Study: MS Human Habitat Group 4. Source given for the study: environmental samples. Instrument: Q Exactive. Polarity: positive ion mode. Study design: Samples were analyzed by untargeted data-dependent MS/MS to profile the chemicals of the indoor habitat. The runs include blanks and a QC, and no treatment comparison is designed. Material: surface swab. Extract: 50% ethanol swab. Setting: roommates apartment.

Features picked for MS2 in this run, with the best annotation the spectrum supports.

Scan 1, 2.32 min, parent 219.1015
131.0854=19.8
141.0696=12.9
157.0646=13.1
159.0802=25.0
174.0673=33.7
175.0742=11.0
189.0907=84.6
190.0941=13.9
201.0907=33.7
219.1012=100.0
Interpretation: The ion is C13H15O3+. Estimated probability 1.00.
Assigned peaks: m/z 131.0854 C10H11+; m/z 141.0696 C11H9+; m/z 157.0646 C11H9O+; m/z 159.0802 C11H11O+; m/z 174.0673 C11H10O2+•; m/z 189.0907 C12H13O2+; m/z 201.0907 C13H13O2+; m/z 219.1012 C13H15O3+ precursor

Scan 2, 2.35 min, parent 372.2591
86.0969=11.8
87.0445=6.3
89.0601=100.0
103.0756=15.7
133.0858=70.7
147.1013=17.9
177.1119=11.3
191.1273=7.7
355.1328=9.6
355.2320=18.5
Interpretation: Ion C16H38NO8+, likely [M+NH4]+ of C16H34O8; structure open. Estimated probability 0.96.
Assigned peaks: m/z 87.0445 C4H7O2+; m/z 89.0601 C4H9O2+; m/z 103.0756 C5H11O2+; m/z 147.1013 C7H15O3+; m/z 177.1119 C8H17O4+; m/z 191.1273 C9H19O4+; m/z 355.2320 C16H35O8+
Ranked candidates for C16H34O8 [M+NH4]+: 8% COCCOCCOCCOCCOCCOCCOCCOC; 6% CC(O)COC(C)COCCOCCOCCOCCOCCO (in silico); 4% OCCCOCCOCCOCCOCCOCCOCCCO; 82% something else

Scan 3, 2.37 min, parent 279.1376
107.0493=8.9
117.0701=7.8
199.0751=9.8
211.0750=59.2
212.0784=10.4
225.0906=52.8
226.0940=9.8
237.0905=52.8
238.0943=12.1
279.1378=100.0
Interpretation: The ion is C19H19O2+. Estimated probability 0.99.
Assigned peaks: m/z 107.0493 C7H7O+; m/z 117.0701 C9H9+; m/z 199.0751 C13H11O2+; m/z 211.0750 C14H11O2+; m/z 225.0906 C15H13O2+; m/z 237.0905 C16H13O2+; m/z 279.1378 C19H19O2+ precursor

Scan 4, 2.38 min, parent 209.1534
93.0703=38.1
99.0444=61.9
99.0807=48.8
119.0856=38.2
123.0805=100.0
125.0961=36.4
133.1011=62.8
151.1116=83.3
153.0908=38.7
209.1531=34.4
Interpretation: The ion is C13H21O2+. Estimated probability 1.00.
Assigned peaks: m/z 93.0703 C7H9+; m/z 99.0444 C5H7O2+; m/z 99.0807 C6H11O+; m/z 119.0856 C9H11+; m/z 123.0805 C8H11O+; m/z 125.0961 C8H13O+; m/z 151.1116 C10H15O+; m/z 153.0908 C9H13O2+; m/z 209.1531 C13H21O2+ precursor

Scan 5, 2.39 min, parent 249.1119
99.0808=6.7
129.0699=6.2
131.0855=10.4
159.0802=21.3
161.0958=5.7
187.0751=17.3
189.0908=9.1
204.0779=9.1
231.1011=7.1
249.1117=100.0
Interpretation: The ion is C14H17O4+. Estimated probability 1.00.
Assigned peaks: m/z 99.0808 C6H11O+; m/z 129.0699 C10H9+; m/z 131.0855 C10H11+; m/z 159.0802 C11H11O+; m/z 161.0958 C11H13O+; m/z 187.0751 C12H11O2+; m/z 189.0908 C12H13O2+; m/z 204.0779 C12H12O3+•; m/z 231.1011 C14H15O3+; m/z 249.1117 C14H17O4+ precursor

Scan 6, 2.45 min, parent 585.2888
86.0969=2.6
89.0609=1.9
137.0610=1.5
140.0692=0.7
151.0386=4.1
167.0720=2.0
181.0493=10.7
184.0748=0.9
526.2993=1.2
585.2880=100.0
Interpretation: Not annotated.

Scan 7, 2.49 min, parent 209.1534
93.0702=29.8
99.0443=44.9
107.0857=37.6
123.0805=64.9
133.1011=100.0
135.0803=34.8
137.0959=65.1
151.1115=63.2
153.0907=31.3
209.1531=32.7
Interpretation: The ion is C13H21O2+. Estimated probability 1.00.
Assigned peaks: m/z 93.0702 C7H9+; m/z 99.0443 C5H7O2+; m/z 107.0857 C8H11+; m/z 123.0805 C8H11O+; m/z 135.0803 C9H11O+; m/z 137.0959 C9H13O+; m/z 151.1115 C10H15O+; m/z 153.0907 C9H13O2+; m/z 209.1531 C13H21O2+ precursor

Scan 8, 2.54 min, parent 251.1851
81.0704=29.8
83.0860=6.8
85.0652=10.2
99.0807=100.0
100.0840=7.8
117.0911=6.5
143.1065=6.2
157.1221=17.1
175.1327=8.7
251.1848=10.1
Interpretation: Ion C12H27O5+, likely [M+H]+ of C12H26O5; structure open. Estimated probability 0.98.
Assigned peaks: m/z 81.0704 C6H9+; m/z 83.0860 C6H11+; m/z 85.0652 C5H9O+; m/z 99.0807 C6H11O+; m/z 117.0911 C6H13O2+; m/z 157.1221 C9H17O2+; m/z 175.1327 C9H19O3+; m/z 251.1848 C12H27O5+ precursor
Ranked candidates for C12H26O5 [M+H]+: 6% 2,2'-(Oxydimethanediyl)bis(2-ethylpropane-1,3-diol), CCC(CO)(CO)COCC(CC)(CO)CO; 6% CCC(CO)(COCC(C)O)COCC(C)O (in silico); 88% something else

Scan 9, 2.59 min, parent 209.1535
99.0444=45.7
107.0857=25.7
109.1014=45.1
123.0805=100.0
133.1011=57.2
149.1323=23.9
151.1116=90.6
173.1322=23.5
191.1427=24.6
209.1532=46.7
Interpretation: The ion is C13H21O2+. Estimated probability 1.00.
Assigned peaks: m/z 99.0444 C5H7O2+; m/z 107.0857 C8H11+; m/z 109.1014 C8H13+; m/z 123.0805 C8H11O+; m/z 149.1323 C11H17+; m/z 151.1116 C10H15O+; m/z 173.1322 C13H17+; m/z 191.1427 C13H19O+; m/z 209.1532 C13H21O2+ precursor

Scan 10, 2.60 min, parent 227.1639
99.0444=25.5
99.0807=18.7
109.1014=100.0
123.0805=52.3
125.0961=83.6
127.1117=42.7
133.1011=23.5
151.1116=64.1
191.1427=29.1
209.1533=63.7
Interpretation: The ion is C13H23O3+. Estimated probability 1.00.
Assigned peaks: m/z 99.0444 C5H7O2+; m/z 99.0807 C6H11O+; m/z 109.1014 C8H13+; m/z 123.0805 C8H11O+; m/z 125.0961 C8H13O+; m/z 127.1117 C8H15O+; m/z 151.1116 C10H15O+; m/z 191.1427 C13H19O+; m/z 209.1533 C13H21O2+

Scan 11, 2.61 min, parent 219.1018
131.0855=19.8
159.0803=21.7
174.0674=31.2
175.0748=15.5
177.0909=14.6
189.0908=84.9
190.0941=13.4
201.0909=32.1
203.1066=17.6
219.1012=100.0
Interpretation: The ion is C13H15O3+. Estimated probability 1.00.
Assigned peaks: m/z 131.0855 C10H11+; m/z 159.0803 C11H11O+; m/z 174.0674 C11H10O2+•; m/z 175.0748 C11H11O2+; m/z 177.0909 C11H13O2+; m/z 189.0908 C12H13O2+; m/z 201.0909 C13H13O2+; m/z 219.1012 C13H15O3+ precursor

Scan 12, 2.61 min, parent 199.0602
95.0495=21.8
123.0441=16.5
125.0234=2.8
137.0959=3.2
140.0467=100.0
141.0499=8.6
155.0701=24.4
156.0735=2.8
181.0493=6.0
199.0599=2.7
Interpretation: C9H10O5, seen as [M+H]+. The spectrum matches Syringic acid, O(C)c1cc(C(=O)O)cc(OC)c1O (MSI level 2).
Assigned peaks: m/z 95.0495 C6H7O+; m/z 123.0441 C7H7O2+; m/z 125.0234 C6H5O3+; m/z 140.0467 C7H8O3+•; m/z 155.0701 C8H11O3+; m/z 181.0493 C9H9O4+; m/z 199.0599 C9H11O5+ precursor

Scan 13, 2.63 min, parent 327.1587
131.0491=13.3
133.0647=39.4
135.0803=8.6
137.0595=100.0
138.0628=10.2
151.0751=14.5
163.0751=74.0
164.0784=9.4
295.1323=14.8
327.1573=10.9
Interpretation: The ion is C20H23O4+. Estimated probability 1.00.
Assigned peaks: m/z 131.0491 C9H7O+; m/z 133.0647 C9H9O+; m/z 135.0803 C9H11O+; m/z 137.0595 C8H9O2+; m/z 151.0751 C9H11O2+; m/z 163.0751 C10H11O2+; m/z 295.1323 C19H19O3+; m/z 327.1573 C20H23O4+ precursor

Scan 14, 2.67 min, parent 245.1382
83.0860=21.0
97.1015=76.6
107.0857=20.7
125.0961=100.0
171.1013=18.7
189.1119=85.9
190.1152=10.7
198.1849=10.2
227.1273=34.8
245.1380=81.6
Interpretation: The ion is C12H21O5+. Estimated probability 0.99.
Assigned peaks: m/z 83.0860 C6H11+; m/z 97.1015 C7H13+; m/z 107.0857 C8H11+; m/z 125.0961 C8H13O+; m/z 171.1013 C9H15O3+; m/z 189.1119 C9H17O4+; m/z 227.1273 C12H19O4+; m/z 245.1380 C12H21O5+ precursor

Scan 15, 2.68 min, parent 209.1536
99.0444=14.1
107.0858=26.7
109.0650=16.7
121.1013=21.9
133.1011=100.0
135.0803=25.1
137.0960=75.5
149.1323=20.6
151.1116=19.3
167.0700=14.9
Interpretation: The ion is C13H21O2+. Estimated probability 1.00.
Assigned peaks: m/z 99.0444 C5H7O2+; m/z 107.0858 C8H11+; m/z 109.0650 C7H9O+; m/z 121.1013 C9H13+; m/z 135.0803 C9H11O+; m/z 137.0960 C9H13O+; m/z 149.1323 C11H17+; m/z 151.1116 C10H15O+

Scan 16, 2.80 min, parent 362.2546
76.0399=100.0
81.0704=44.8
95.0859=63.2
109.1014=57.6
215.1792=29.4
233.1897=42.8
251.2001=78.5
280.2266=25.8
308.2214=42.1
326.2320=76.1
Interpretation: Ion C18H36NO6+, likely [M+H]+ of C18H35NO6; structure open. Estimated probability 0.98.
Assigned peaks: m/z 76.0399 C2H6NO2+; m/z 81.0704 C6H9+; m/z 95.0859 C7H11+; m/z 109.1014 C8H13+; m/z 215.1792 C16H23+; m/z 233.1897 C16H25O+; m/z 251.2001 C16H27O2+; m/z 280.2266 C17H30NO2+; m/z 308.2214 C18H30NO3+; m/z 326.2320 C18H32NO4+
Ranked candidates for C18H35NO6 [M+H]+: 16% O=C(O)CNC(=O)CCCCCCCC(O)C(O)CCCCCCO (in silico); 84% something else

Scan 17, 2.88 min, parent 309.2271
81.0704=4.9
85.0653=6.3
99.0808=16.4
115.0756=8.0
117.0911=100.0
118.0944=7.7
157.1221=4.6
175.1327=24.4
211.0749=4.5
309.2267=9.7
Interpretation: Ion C15H33O6+, likely [M+H]+ of C15H32O6; structure open. Estimated probability 0.97.
Assigned peaks: m/z 81.0704 C6H9+; m/z 85.0653 C5H9O+; m/z 99.0808 C6H11O+; m/z 115.0756 C6H11O2+; m/z 117.0911 C6H13O2+; m/z 157.1221 C9H17O2+; m/z 175.1327 C9H19O3+; m/z 309.2267 C15H33O6+ precursor
Ranked candidates for C15H32O6 [M+H]+: 20% PPG (5), CC(O)COC(C)COC(C)COC(C)COC(C)CO; 10% OCCCOCCCOCCCOCCCOCCCO; 8% CC(O)COCC(C)OC(C)COCC(C)OC(C)CO; 5% CC(O)COC(C)COCC(C)OCC(C)OCC(C)O; 3% CC(O)COCC(C)OCC(C)OCC(C)OCC(C)O (in silico); 54% something else

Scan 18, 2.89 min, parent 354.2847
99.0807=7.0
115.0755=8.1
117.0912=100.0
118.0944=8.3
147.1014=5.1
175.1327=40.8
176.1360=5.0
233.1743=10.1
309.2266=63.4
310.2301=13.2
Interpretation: Ion C17H40NO6+, likely [M+NH4]+ of C17H36O6; structure open. Estimated probability 0.97.
Assigned peaks: m/z 99.0807 C6H11O+; m/z 115.0755 C6H11O2+; m/z 117.0912 C6H13O2+; m/z 147.1014 C7H15O3+; m/z 175.1327 C9H19O3+; m/z 309.2266 C15H33O6+
Ranked candidates for C17H36O6 [M+NH4]+: 43% CCOCC(C)OCC(C)OCC(C)OCC(C)OCC(C)O; 11% CCOC(C)COC(C)COC(C)COC(C)COC(C)CO; 3% CCOCCCOCCCOCCCOCCCOCCCO (in silico); 43% something else

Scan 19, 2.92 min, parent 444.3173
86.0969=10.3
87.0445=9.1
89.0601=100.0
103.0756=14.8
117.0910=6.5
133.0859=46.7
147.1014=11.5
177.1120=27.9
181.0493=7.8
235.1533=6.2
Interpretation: Ion C20H46NO9+, likely [M+NH4]+ of C20H42O9; structure open. Estimated probability 0.92.
Assigned peaks: m/z 87.0445 C4H7O2+; m/z 89.0601 C4H9O2+; m/z 103.0756 C5H11O2+; m/z 117.0910 C6H13O2+; m/z 147.1014 C7H15O3+; m/z 177.1120 C8H17O4+; m/z 181.0493 C9H9O4+; m/z 235.1533 C11H23O5+

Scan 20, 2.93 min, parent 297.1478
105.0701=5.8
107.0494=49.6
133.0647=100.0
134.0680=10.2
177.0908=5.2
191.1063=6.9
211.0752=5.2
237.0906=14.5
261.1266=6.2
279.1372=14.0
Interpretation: The ion is C19H21O3+. Estimated probability 1.00.
Assigned peaks: m/z 105.0701 C8H9+; m/z 107.0494 C7H7O+; m/z 133.0647 C9H9O+; m/z 177.0908 C11H13O2+; m/z 191.1063 C12H15O2+; m/z 211.0752 C14H11O2+; m/z 237.0906 C16H13O2+; m/z 261.1266 C19H17O+; m/z 279.1372 C19H19O2+
